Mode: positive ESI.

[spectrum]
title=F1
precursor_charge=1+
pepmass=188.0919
83.0506[44]|84.0450[1000] C4H6NO+
85.0290[179] C4H5O2+|85.0491[55]
87.0446[176] C4H7O2+|88.0230[50]
126.0552[70] C6H8NO2+|128.0708[58] C6H10NO2+
130.0880[111]|188.0916[175] precursor
Assignment: Composition C8H14NO4+; not identified further. Eluted at 0.0 min.

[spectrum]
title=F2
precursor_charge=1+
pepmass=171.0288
87.0446[859] C4H7O2+|89.0715[154]
111.0080[695] C5H3O3+|125.0235[175] C6H5O3+
139.0025[1000]|139.0388[141]
148.9770[156]|149.9404[248]
153.0182[524] C7H5O4+|171.0288[184] precursor
Assignment: Composition C7H7O5+; not identified further. Eluted at 0.6 min.

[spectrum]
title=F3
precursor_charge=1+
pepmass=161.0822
79.0297[120] C4H3N2+|93.0452[598] C5H5N2+
95.0609[179] C5H7N2+|96.0449[230]
111.0557[93]|119.0607[186] C7H7N2+
120.0559[842] C6H6N3+|121.0642[256] C6H7N3+•
134.0713[178] C7H8N3+|161.0822[1000] precursor
Assignment: Composition C8H9N4+; not identified further. Eluted at 0.4 min.

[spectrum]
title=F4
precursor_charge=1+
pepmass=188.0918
83.0497[42] C5H7O+|84.0450[1000] C4H6NO+
85.0289[180] C4H5O2+|85.0493[41]
87.0446[222] C4H7O2+|88.0221[49]
126.0552[52] C6H8NO2+|128.0706[70] C6H10NO2+
130.0863[113] C6H12NO2+|188.0918[188] precursor
Assignment: Composition C8H14NO4+; not identified further. Eluted at 0.1 min.

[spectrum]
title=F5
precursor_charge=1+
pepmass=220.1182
85.0654[128] C5H9O+|90.0555[1000] C3H8NO2+
98.0251[82]|103.0758[76] C5H11O2+ (*C(O)C(C)(C)CO)
116.0345[174] C4H6NO3+ (*C(=O)NCCC(=O)O)|124.0758[140] C7H10NO+
142.0882[95]|184.0968[314] C9H14NO3+
202.1073[425] C9H16NO4+|220.1214[473]
Assignment: [M+H]+ of pantothenic acid (C9H17NO5); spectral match. CC(C)(CO)C(O)C(=O)NCCC(=O)O. Class: Organic oxygen compounds / Organooxygen compounds. Eluted at 0.6 min.

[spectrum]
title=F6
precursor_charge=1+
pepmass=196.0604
93.0710[99] C7H9+|107.0860[188]
133.1027[152]|135.1169[279]
137.0470[257] C7H7NO2+•|150.0548[506] C8H8NO2+
161.0983[154]|178.0499[796] C9H8NO3+
179.1067[422]|196.0605[1000] precursor
Assignment: Ion C9H10NO4+, likely [M+H]+ of C9H9NO4; structure open. Eluted at 0.4 min.
Chance of each structure for C9H9NO4 [M+H]+: 0.37 2-Hydroxy-7-methoxy-2H-1,4-benzoxazin-3(4H)-one, COc1ccc2c(c1)OC(O)C(=O)N2; 0.63 not listed

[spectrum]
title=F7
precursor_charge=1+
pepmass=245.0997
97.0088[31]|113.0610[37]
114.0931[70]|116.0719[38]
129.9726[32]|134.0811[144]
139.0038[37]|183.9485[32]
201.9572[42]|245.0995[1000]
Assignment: Not annotated. Eluted at 0.5 min.

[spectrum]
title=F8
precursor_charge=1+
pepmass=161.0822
79.0304[112]|92.0509[105]
93.0452[586] C5H5N2+|95.0608[164] C5H7N2+
96.0448[280]|119.0605[185] C7H7N2+
120.0558[872] C6H6N3+|121.0643[270] C6H7N3+•
134.0713[193] C7H8N3+|161.0822[1000] precursor
Assignment: Composition C8H9N4+; not identified further. Eluted at 0.5 min.

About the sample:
Source: Zea mays
Acquired on: Q-Exactive
Health: infected
Method: Q-Exactive LC-MS/MS
Dataset: 3D-Maize I
Keywords: Maize, Metabolomics, LC-MS/MS
Repository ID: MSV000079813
